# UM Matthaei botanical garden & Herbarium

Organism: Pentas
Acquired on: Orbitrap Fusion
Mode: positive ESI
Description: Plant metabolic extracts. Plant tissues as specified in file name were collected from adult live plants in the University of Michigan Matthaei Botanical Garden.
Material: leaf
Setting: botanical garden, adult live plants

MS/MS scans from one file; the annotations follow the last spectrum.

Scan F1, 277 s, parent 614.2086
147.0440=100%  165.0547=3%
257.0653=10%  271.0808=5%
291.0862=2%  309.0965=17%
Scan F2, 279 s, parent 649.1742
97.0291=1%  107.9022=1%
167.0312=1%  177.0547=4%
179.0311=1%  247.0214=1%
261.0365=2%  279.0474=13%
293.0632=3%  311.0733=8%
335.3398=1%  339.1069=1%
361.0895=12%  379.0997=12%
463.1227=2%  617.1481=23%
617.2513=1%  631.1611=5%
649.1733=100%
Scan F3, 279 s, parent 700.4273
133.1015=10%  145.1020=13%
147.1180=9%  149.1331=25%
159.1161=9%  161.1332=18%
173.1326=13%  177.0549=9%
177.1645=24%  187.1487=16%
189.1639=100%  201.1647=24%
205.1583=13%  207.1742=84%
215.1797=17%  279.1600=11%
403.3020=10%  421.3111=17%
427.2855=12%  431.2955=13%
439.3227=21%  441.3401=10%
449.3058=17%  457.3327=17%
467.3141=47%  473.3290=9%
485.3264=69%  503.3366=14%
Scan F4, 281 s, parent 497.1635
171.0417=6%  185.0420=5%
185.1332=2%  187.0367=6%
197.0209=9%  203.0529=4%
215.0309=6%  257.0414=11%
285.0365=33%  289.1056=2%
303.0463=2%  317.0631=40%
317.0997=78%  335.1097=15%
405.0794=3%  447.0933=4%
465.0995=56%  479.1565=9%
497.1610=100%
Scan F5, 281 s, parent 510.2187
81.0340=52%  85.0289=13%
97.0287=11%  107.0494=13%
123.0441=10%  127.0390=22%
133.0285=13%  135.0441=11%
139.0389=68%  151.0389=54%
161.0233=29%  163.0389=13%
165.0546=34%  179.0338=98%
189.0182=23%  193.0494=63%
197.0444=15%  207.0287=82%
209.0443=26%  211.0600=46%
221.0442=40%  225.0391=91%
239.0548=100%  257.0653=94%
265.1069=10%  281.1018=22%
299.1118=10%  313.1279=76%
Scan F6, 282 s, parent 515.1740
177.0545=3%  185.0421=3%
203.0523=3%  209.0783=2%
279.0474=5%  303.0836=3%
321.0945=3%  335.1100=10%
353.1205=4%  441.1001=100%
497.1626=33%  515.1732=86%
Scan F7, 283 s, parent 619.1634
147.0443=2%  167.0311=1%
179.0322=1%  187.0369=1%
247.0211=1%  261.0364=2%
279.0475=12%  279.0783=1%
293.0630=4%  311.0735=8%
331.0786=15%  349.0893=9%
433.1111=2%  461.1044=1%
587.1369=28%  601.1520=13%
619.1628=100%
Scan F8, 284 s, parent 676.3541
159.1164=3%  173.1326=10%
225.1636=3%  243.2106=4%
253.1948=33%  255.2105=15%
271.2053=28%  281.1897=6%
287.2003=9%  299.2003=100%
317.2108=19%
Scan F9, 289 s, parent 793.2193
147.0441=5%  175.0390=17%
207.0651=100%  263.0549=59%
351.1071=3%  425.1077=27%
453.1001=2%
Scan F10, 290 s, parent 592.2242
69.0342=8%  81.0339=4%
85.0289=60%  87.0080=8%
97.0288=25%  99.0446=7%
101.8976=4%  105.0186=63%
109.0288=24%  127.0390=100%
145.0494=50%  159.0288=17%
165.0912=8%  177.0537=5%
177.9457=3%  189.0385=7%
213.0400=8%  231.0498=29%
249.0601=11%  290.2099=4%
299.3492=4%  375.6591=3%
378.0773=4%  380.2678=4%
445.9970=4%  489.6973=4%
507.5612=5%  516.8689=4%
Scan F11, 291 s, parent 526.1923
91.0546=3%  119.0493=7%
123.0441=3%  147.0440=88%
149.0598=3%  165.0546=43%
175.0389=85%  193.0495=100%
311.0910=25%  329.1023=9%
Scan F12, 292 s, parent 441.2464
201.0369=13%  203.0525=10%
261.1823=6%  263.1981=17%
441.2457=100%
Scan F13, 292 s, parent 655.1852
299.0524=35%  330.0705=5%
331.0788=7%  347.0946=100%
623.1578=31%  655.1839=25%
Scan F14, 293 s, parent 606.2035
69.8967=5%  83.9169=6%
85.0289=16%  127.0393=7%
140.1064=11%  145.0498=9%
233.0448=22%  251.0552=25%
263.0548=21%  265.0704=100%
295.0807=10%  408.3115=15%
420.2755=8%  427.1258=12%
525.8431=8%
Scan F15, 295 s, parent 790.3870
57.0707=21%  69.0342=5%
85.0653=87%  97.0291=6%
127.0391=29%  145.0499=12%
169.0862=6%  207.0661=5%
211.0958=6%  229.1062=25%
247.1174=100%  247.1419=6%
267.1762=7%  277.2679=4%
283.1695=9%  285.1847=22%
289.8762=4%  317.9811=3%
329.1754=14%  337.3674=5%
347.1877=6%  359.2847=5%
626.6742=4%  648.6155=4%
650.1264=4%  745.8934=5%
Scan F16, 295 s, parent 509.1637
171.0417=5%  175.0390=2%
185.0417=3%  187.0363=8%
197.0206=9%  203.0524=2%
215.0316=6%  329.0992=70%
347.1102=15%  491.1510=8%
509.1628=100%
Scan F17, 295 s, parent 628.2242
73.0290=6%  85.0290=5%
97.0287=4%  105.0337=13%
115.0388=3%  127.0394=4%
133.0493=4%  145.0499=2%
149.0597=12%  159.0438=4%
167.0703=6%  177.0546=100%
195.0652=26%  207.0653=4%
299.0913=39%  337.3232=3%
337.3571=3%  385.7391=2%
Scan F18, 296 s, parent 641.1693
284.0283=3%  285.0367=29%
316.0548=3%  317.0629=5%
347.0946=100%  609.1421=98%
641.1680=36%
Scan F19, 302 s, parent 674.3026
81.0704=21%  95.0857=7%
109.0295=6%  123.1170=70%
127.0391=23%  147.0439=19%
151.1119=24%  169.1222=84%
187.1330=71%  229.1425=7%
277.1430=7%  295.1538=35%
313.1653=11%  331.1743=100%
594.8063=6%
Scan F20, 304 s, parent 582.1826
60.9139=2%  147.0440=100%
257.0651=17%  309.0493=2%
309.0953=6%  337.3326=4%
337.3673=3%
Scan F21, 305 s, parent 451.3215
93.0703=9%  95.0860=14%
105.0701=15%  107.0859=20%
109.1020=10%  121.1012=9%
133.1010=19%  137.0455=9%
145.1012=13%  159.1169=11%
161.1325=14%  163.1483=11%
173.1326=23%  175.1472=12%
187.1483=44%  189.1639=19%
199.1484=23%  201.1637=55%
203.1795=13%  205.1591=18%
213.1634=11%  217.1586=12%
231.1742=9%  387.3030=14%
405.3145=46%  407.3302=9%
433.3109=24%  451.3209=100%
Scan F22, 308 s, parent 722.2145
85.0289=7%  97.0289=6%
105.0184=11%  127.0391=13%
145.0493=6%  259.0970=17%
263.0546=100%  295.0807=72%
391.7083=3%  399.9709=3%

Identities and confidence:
F1 (614.2086): Ion C27H36NO15+, likely [M+NH4]+ of C27H32O15; structure open.
Peaks:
147.0440 = C9H7O2+
257.0653 = C11H13O7+
271.0808 = C12H15O7+
309.0965 = C15H17O7+
F2 (649.1742): Ion C28H34NaO16+, likely [M+Na]+ of C28H34O16; structure open. Estimated probability 0.99.
Peaks:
177.0547 = C10H9O3+
247.0214 = C10H8NaO6+
261.0365 = C11H10NaO6+
279.0474 = C11H12NaO7+
293.0632 = C12H14NaO7+
311.0733 = C12H16NaO8+
361.0895 = C16H18NaO8+
379.0997 = C16H20NaO9+
617.1481 = C27H30NaO15+
631.1611 = C28H32NaO15+
649.1733 = C28H34NaO16+ precursor
F3 (700.4273): Ion C36H62NO12+, likely [M+NH4]+ of C36H58O12; structure open. Estimated probability 0.92.
Peaks:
133.1015 = C10H13+
145.1020 = C11H13+
147.1180 = C11H15+
149.1331 = C11H17+
159.1161 = C12H15+
161.1332 = C12H17+
173.1326 = C13H17+
177.0549 = C10H9O3+
177.1645 = C13H21+
187.1487 = C14H19+
189.1639 = C14H21+
201.1647 = C15H21+
205.1583 = C14H21O+
207.1742 = C14H23O+
215.1797 = C16H23+
279.1600 = C16H23O4+
457.3327 = C29H45O4+
473.3290 = C29H45O5+
503.3366 = C30H47O6+
F4 (497.1635): Ion C21H30NaO12+, likely [M+Na]+ of C21H30O12; structure open. Class: Prenol lipids. Estimated probability 0.94.
Peaks:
171.0417 = C9H8NaO2+
185.0420 = C6H10NaO5+
187.0367 = C9H8NaO3+
197.0209 = C10H6NaO3+
203.0529 = C6H12NaO6+
215.0309 = C10H8NaO4+
257.0414 = C12H10NaO5+
317.0631 = C14H14NaO7+
317.0997 = C15H18NaO6+
335.1097 = C15H20NaO7+
497.1610 = C21H30NaO12+ precursor
F5 (510.2187): Ion C21H36NO13+, likely [M+NH4]+ of C21H32O13; structure open.
Peaks:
81.0340 = C5H5O+
85.0289 = C4H5O2+
97.0287 = C5H5O2+
107.0494 = C7H7O+
123.0441 = C7H7O2+
127.0390 = C6H7O3+
133.0285 = C8H5O2+
135.0441 = C8H7O2+
139.0389 = C7H7O3+
151.0389 = C8H7O3+
161.0233 = C9H5O3+
163.0389 = C9H7O3+
165.0546 = C9H9O3+
179.0338 = C9H7O4+
193.0494 = C10H9O4+
197.0444 = C9H9O5+
207.0287 = C10H7O5+
209.0443 = C10H9O5+
211.0600 = C10H11O5+
221.0442 = C11H9O5+
225.0391 = C10H9O6+
239.0548 = C11H11O6+
257.0653 = C11H13O7+
265.1069 = C14H17O5+
299.1118 = C14H19O7+
313.1279 = C15H21O7+
F6 (515.1740): Ion C21H32NaO13+, likely [M+Na]+ of C21H32O13; structure open. Estimated probability 0.98.
Peaks:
279.0474 = C11H12NaO7+
335.1100 = C15H20NaO7+
441.1001 = C17H22NaO12+
497.1626 = C21H30NaO12+
515.1732 = C21H32NaO13+ precursor
F7 (619.1634): Ion C27H32NaO15+, likely [M+Na]+ of C27H32O15; structure open.
Peaks:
147.0443 = C9H7O2+
261.0364 = C11H10NaO6+
279.0475 = C11H12NaO7+
293.0630 = C12H14NaO7+
311.0735 = C12H16NaO8+
331.0786 = C15H16NaO7+
349.0893 = C15H18NaO8+
433.1111 = C19H22NaO10+
461.1044 = C20H22NaO11+
587.1369 = C26H28NaO14+
601.1520 = C27H30NaO14+
619.1628 = C27H32NaO15+ precursor
F8 (676.3541): Ion C32H54NO14+, likely [M+NH4]+ of C32H50O14; structure open. Class: Prenol lipids. Estimated probability 0.98.
Peaks:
173.1326 = C13H17+
243.2106 = C18H27+
253.1948 = C19H25+
255.2105 = C19H27+
271.2053 = C19H27O+
281.1897 = C20H25O+
287.2003 = C19H27O2+
299.2003 = C20H27O2+
317.2108 = C20H29O3+
F9 (793.2193): No annotation.
F10 (592.2242): Ion C25H38NO15+, likely [M+NH4]+ of C25H34O15; structure open.
Peaks:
69.0342 = C4H5O+
81.0339 = C5H5O+
85.0289 = C4H5O2+
87.0080 = C3H3O3+
97.0288 = C5H5O2+
99.0446 = C5H7O2+
105.0186 = C3H5O4+
109.0288 = C6H5O2+
127.0390 = C6H7O3+
145.0494 = C6H9O4+
159.0288 = C6H7O5+
165.0912 = C10H13O2+
213.0400 = C9H9O6+
231.0498 = C9H11O7+
249.0601 = C9H13O8+
F11 (526.1923): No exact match. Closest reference: Asperulosidic acid, CC(=O)OCC1=CC(O)C2C(C(=O)O)=COC(OC3OC(CO)C(O)C(O)C3O)C12 ([M+NH4]+ 450.1606), shifted by +76.0313 (+C6H4). 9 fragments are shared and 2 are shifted. Ion C24H32NO12+, neutral C24H28O12.
Peaks:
91.0546 = C7H7+
119.0493 = C8H7O+
123.0441 = C7H7O2+
147.0440 = C9H7O2+
149.0598 = C9H9O2+
165.0546 = C9H9O3+
175.0389 = C10H7O3+
193.0495 = C10H9O4+
329.1023 = C18H17O6+
F12 (441.2464): Ion C21H38NaO8+, likely [M+Na]+ of C21H38O8; structure open.
Peaks:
201.0369 = C6H10NaO6+
203.0525 = C6H12NaO6+
261.1823 = C15H26NaO2+
263.1981 = C15H28NaO2+
441.2457 = C21H38NaO8+ precursor
F13 (655.1852): Ion C27H36NaO17+, likely [M+Na]+ of C27H36O17; structure open. Estimated probability 0.99.
Peaks:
299.0524 = C14H12NaO6+
331.0788 = C15H16NaO7+
347.0946 = C12H20NaO10+
623.1578 = C26H32NaO16+
655.1839 = C27H36NaO17+ precursor
F14 (606.2035): Ion C25H36NO16+, likely [M+NH4]+ of C25H32O16; structure open. Estimated probability 0.93.
Peaks:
85.0289 = C4H5O2+
127.0393 = C6H7O3+
145.0498 = C6H9O4+
233.0448 = C12H9O5+
251.0552 = C12H11O6+
263.0548 = C13H11O6+
265.0704 = C13H13O6+
295.0807 = C14H15O7+
427.1258 = C19H23O11+
F15 (790.3870): Ion C37H60NO17+, likely [M+NH4]+ of C37H56O17; structure open. Estimated probability 0.97.
Peaks:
57.0707 = C4H9+
69.0342 = C4H5O+
85.0653 = C5H9O+
97.0291 = C5H5O2+
127.0391 = C6H7O3+
145.0499 = C6H9O4+
169.0862 = C9H13O3+
207.0661 = C11H11O4+
211.0958 = C11H15O4+
229.1062 = C11H17O5+
247.1174 = C11H19O6+
283.1695 = C19H23O2+
285.1847 = C19H25O2+
329.1754 = C20H25O4+
F16 (509.1637): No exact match. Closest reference: Asperulosidic acid, CC(=O)OCC1=CC(O)C2C(C(=O)O)=COC(OC3OC(CO)C(O)C(O)C3O)C12 ([M+Na]+ 455.1160), shifted by +54.0470 (+C4H6). 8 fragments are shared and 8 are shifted. Formula C22H30O12, [M+Na]+.
Peaks:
171.0417 = C9H8NaO2+
175.0390 = C10H7O3+
185.0417 = C6H10NaO5+
187.0363 = C9H8NaO3+
197.0206 = C10H6NaO3+
203.0524 = C6H12NaO6+
215.0316 = C10H8NaO4+
329.0992 = C16H18NaO6+
347.1102 = C16H20NaO7+
491.1510 = C22H28NaO11+
509.1628 = C22H30NaO12+ precursor
F17 (628.2242): Ion C28H38NO15+, likely [M+NH4]+ of C28H34O15; structure open. Estimated probability 1.00.
Peaks:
73.0290 = C3H5O2+
85.0290 = C4H5O2+
97.0287 = C5H5O2+
105.0337 = C7H5O+
133.0493 = C5H9O4+
149.0597 = C9H9O2+
167.0703 = C9H11O3+
177.0546 = C10H9O3+
195.0652 = C10H11O4+
207.0653 = C11H11O4+
299.0913 = C17H15O5+
F18 (641.1693): Ion C26H34NaO17+, likely [M+Na]+ of C26H34O17; structure open. Estimated probability 0.94.
Peaks:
285.0367 = C13H10NaO6+
317.0629 = C14H14NaO7+
347.0946 = C12H20NaO10+
609.1421 = C25H30NaO16+
641.1680 = C26H34NaO17+ precursor
F19 (674.3026): Ion C31H48NO15+, likely [M+NH4]+ of C31H44O15; structure open. Estimated probability 0.97.
Peaks:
81.0704 = C6H9+
95.0857 = C7H11+
109.0295 = C6H5O2+
123.1170 = C9H15+
127.0391 = C6H7O3+
147.0439 = C9H7O2+
151.1119 = C10H15O+
169.1222 = C10H17O2+
187.1330 = C10H19O3+
229.1425 = C12H21O4+
277.1430 = C16H21O4+
295.1538 = C16H23O5+
313.1653 = C16H25O6+
331.1743 = C16H27O7+
F20 (582.1826): Composition C26H32NO14+; not identified further. Estimated probability 0.94.
Peaks:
147.0440 = C9H7O2+
257.0651 = C11H13O7+
F21 (451.3215): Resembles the [M+H-H2O]+ spectrum of 3-Hydroxy-11-ursen-28,13-olide (CC1CCC23CCC4(C)C5(C)CCC6C(C)(C)C(O)CCC6(C)C5C=CC4(OC2=O)C3C1C, m/z 437.3414); the precursor differs by +O -H2. 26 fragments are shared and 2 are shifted. That gives C30H43O3+. The scaffold is a hypothesis.
Peaks:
93.0703 = C7H9+
95.0860 = C7H11+
105.0701 = C8H9+
107.0859 = C8H11+
109.1020 = C8H13+
121.1012 = C9H13+
133.1010 = C10H13+
145.1012 = C11H13+
159.1169 = C12H15+
161.1325 = C12H17+
163.1483 = C12H19+
173.1326 = C13H17+
187.1483 = C14H19+
189.1639 = C14H21+
199.1484 = C15H19+
201.1637 = C15H21+
203.1795 = C15H23+
205.1591 = C14H21O+
213.1634 = C16H21+
217.1586 = C15H21O+
405.3145 = C29H41O+
451.3209 = C30H43O3+ precursor
F22 (722.2145): Formula C29H36O20 ([M+NH4]+), rings plus double bonds: 12. No structure assigned.
Peaks:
85.0289 = C4H5O2+
97.0289 = C5H5O2+
105.0184 = C3H5O4+
127.0391 = C6H7O3+
145.0493 = C6H9O4+
259.0970 = C15H15O4+
263.0546 = C13H11O6+
295.0807 = C14H15O7+
